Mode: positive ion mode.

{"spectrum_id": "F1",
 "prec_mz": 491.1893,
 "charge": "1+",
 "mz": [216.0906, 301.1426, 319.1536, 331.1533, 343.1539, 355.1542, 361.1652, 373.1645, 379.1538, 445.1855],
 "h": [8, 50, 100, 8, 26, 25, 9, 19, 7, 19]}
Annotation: No confident match or formula. RT = 1.6 min

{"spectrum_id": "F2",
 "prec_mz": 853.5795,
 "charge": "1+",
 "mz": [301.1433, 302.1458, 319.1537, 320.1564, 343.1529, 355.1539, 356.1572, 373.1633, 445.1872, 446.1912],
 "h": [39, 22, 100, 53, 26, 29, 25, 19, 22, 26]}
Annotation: Unassigned. RT = 1.6 min

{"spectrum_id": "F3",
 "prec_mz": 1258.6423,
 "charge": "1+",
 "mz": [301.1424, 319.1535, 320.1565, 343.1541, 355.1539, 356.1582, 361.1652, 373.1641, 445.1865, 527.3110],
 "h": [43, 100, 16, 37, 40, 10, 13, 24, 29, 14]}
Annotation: Unknown. RT = 1.6 min

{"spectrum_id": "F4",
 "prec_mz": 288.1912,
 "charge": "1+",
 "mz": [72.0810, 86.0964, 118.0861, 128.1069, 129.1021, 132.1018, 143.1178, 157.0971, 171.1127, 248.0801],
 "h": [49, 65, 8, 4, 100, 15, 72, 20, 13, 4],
 "ion": ["C4H10N+", "C5H12N+", "C5H12NO2+", "", "C6H13N2O+", "C6H14NO2+", "C7H15N2O+", "C7H13N2O2+", "C8H15N2O2+", ""]}
Annotation: C13H26N3O4+; most likely C13H25N3O4 as [M+H]+. No structure assigned. Class: Carboxylic acids and derivatives. RT = 1.6 min.
Ranked candidates for C13H25N3O4 [M+H]+: Gly-Val-Leu, CC(C)CC(NC(=O)C(NC(=O)CN)C(C)C)C(=O)O: 0.32; Gly-Val-Ile, CCC(C)C(NC(=O)C(NC(=O)CN)C(C)C)C(=O)O: 0.07; not listed: 0.61

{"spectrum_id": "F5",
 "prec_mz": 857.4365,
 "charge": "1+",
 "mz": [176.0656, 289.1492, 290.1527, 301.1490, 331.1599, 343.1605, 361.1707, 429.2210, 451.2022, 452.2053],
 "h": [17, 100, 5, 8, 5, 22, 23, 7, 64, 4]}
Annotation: No annotation. RT = 1.7 min

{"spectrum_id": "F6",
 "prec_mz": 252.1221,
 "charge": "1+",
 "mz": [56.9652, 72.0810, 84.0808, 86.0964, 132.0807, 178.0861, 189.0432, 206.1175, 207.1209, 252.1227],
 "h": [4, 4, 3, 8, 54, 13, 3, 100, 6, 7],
 "ion": ["", "", "", "C5H12N+", "C9H10N+", "C10H12NO2+ (loss of C3H6O2)", "", "C12H16NO2+ (loss of CH2O2)", "", "precursor"]}
Annotation: C13H18NO4+; most likely C13H17NO4 as [M+H]+. No structure assigned. RT = 1.7 min.
Ranked candidates for C13H17NO4 [M+H]+: 2-[(2-ethoxy-2-oxoethyl)amino]-3-phenylpropanoic acid, CCOC(=O)CNC(Cc1ccccc1)C(=O)O: 0.19; 2-[(2-ethoxyacetyl)amino]-3-phenylpropanoic acid, CCOCC(=O)NC(Cc1ccccc1)C(=O)O: 0.13; not listed: 0.68

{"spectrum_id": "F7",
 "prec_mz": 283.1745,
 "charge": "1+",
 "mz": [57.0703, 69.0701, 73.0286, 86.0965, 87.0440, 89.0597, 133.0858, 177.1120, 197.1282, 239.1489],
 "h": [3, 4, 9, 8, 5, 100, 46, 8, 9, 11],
 "ion": ["", "", "", "", "C4H7O2+", "C4H9O2+", "", "C8H17O4+", "", "C10H23O6+ (loss of C2H4O)"]}
Annotation: [M+H]+ of C12H26O7. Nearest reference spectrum Hexaethylene glycol, OCCOCCOCCOCCOCCOCCO; the fit is partial, so an isomer is as likely. RT = 1.7 min

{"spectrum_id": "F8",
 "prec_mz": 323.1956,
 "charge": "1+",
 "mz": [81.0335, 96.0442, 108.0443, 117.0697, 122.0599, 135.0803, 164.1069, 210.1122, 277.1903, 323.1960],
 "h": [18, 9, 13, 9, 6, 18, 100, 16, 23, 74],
 "ion": ["C5H5O+", "C5H6NO+", "C6H6NO+", "C9H9+", "C7H8NO+", "C9H11O+", "C10H14NO+", "C11H16NO3+", "C16H25N2O2+ (loss of CH2O2)", "precursor"]}
Annotation: Composition C17H27N2O4+; not identified further. Class: Carboxylic acids and derivatives. RT = 1.8 min

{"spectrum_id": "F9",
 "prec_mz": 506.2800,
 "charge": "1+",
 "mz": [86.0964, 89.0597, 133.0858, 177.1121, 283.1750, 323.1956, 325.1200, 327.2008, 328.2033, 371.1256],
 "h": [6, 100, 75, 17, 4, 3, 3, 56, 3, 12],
 "ion": ["", "C4H9O2+", "", "C8H17O4+", "", "", "", "C14H31O8+", "", ""]}
Annotation: C20H44NO13+; most likely C20H40O13 as [M+NH4]+. No structure assigned. RT = 1.9 min.
Ranked candidates for C20H40O13 [M+NH4]+: OCCOCCOCCOCCOCCOCCOCCOC1OC(CO)C(O)C(O)C1O (in silico): 0.20; not listed: 0.80

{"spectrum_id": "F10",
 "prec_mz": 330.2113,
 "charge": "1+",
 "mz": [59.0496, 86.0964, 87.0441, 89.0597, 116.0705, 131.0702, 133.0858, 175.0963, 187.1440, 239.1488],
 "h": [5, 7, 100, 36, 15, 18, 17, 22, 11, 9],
 "ion": ["C3H7O+", "C5H12N+", "C4H7O2+", "C4H9O2+", "C5H10NO2+", "C6H11O3+", "", "C8H15O4+", "", "C10H23O6+ (loss of C3H9NO2)"]}
Annotation: Composition C13H32NO8+; not identified further. Another ion of the same compound would help confirm this. RT = 1.9 min

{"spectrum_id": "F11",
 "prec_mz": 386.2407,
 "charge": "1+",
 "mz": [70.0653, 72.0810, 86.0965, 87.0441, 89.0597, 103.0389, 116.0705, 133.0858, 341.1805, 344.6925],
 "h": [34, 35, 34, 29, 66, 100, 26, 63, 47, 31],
 "ion": ["", "", "", "C4H7O2+", "C4H9O2+", "C4H7O3+", "", "", "C14H29O9+ (loss of C2H7N)", ""]}
Annotation: Composition C16H36NO9+; not identified further. RT = 1.9 min

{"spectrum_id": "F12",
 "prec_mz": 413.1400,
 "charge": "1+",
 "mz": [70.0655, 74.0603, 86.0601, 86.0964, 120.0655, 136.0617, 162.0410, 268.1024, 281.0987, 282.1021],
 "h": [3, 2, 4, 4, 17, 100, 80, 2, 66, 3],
 "ion": ["", "C3H8NO+", "", "", "C4H10NO3+ from *NC(C(=O)O)C(C)O", "C5H6N5+ protonated adenine", "C6H4N5O+", "", "C10H13N6O4+ from *n1cnc2c(NC(=O)NC(C(=O)O)C(C)O)ncnc21", ""]}
Annotation: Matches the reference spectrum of N6-Threonylcarbamoyladenosine. Formula C15H20N6O8, ion [M+H]+, structure CC(O)C(NC(=O)Nc1ncnc2c1ncn2C1OC(CO)C(O)C1O)C(=O)O. RT = 1.9 min

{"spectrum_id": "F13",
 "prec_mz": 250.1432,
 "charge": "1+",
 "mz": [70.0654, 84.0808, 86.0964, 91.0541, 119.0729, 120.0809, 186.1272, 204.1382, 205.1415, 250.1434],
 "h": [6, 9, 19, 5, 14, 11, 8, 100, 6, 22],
 "ion": ["C4H8N+", "C5H10N+", "C5H12N+", "C7H7+", "C8H9N+•", "C8H10N+", "C13H16N+ (loss of CH2O2 + H2O)", "C13H18NO+ (loss of CH2O2)", "", "precursor"]}
Annotation: Composition C14H20NO3+; not identified further. Class: Carboxylic acids and derivatives. RT = 2.0 min

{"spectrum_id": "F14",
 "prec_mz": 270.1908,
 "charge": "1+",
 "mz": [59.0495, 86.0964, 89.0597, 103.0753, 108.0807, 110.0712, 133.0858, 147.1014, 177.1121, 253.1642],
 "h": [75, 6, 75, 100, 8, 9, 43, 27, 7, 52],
 "ion": ["C3H7O+", "", "C4H9O2+", "C5H11O2+ from *CCOCCOC", "", "", "", "C7H15O3+ from *CCOCCOCCOC", "C8H17O4+ (loss of C3H11NO2)", "C11H25O6+ (loss of NH3)"]}
Annotation: 2,5,8,11,14-Pentaoxahexadecan-16-ol, COCCOCCOCCOCCOCCO; C11H24O6, [M+NH4]+. No standard was run. Class: Organooxygen compounds. RT = 2.0 min.
Ranked candidates for C11H24O6 [M+NH4]+: 2,5,8,11,14-Pentaoxahexadecan-16-ol, COCCOCCOCCOCCOCCO: 0.90; not listed: 0.10

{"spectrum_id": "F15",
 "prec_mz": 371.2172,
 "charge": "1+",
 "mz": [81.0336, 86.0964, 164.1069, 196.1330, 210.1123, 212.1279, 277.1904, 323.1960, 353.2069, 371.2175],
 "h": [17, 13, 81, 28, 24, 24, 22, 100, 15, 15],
 "ion": ["C5H5O+", "C5H12N+", "C10H14NO+", "C11H18NO2+", "C11H16NO3+", "C11H18NO3+", "C16H25N2O2+ (loss of C2H6O4)", "C17H27N2O4+ (loss of CH4O2)", "C18H29N2O5+ (loss of H2O)", "precursor"]}
Annotation: Tentative composition C18H31N2O6+. RT = 2.0 min

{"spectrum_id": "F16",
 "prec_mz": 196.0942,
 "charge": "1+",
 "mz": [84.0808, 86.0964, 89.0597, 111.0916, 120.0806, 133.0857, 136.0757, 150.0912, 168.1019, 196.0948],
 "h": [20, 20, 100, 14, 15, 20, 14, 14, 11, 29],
 "ion": ["C5H10N+", "C5H12N+", "C4H9O2+", "", "C8H10N+ (loss of H5NaO3)", "", "C8H10NO+ (loss of H5NaO2)", "", "", "precursor"]}
Annotation: C8H15NNaO3+; most likely C8H15NO3 as [M+Na]+. No structure assigned. Another ion of the same compound would help confirm this. RT = 2.0 min

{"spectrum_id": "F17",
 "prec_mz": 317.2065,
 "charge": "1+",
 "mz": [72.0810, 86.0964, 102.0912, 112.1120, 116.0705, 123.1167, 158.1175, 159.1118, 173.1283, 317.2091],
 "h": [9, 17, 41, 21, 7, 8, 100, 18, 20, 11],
 "ion": ["C4H10N+", "C5H12N+", "C5H12NO+", "C7H14N+", "C5H10NO2+", "C9H15+", "C8H16NO2+", "C7H15N2O2+", "C8H17N2O2+", "precursor"]}
Annotation: C15H29N2O5+; most likely C15H28N2O5 as [M+H]+. No structure assigned. Class: Carboxylic acids and derivatives. RT = 2.0 min

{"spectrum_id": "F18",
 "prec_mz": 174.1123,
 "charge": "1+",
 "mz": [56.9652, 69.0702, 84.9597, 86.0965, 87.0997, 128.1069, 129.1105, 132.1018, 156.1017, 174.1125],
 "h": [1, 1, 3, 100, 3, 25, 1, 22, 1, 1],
 "ion": ["", "", "", "C5H12N+ (loss of C3H4O3)", "", "C7H14NO+ (loss of CH2O2)", "", "C6H14NO2+ (loss of C2H2O)", "C8H14NO2+ (loss of H2O)", "precursor"]}
Annotation: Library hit: N-acetyl-l-leucine; C8H15NO3; [M+H]+; O=C(C)NC(CC(C)C)C(=O)O. Ambiguous: N-Acetyl-D-allo-isoleucine (CCC(C)C(NC(C)=O)C(=O)O) fits too. RT = 2.0 min

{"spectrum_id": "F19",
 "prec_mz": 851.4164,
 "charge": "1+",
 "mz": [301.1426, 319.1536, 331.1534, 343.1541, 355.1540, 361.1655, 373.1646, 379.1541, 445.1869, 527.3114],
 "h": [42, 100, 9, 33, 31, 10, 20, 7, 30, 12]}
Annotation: Unassigned. RT = 2.1 min

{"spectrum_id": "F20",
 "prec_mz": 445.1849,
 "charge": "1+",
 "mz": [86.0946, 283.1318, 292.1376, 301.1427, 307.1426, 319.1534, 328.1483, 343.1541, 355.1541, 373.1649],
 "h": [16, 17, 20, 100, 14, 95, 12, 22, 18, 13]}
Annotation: Unknown. RT = 2.1 min

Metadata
Source: Homo sapiens
Mass spectrometer: Q Exactive
Study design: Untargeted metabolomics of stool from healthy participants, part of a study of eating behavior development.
Method: C18 RP-UHPLC, Q Exactive, positive mode
Material: stool
Extract: ethanol-water (9:1)
Clinical group: healthy
Project: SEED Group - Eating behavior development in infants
Keywords: Metabolomics
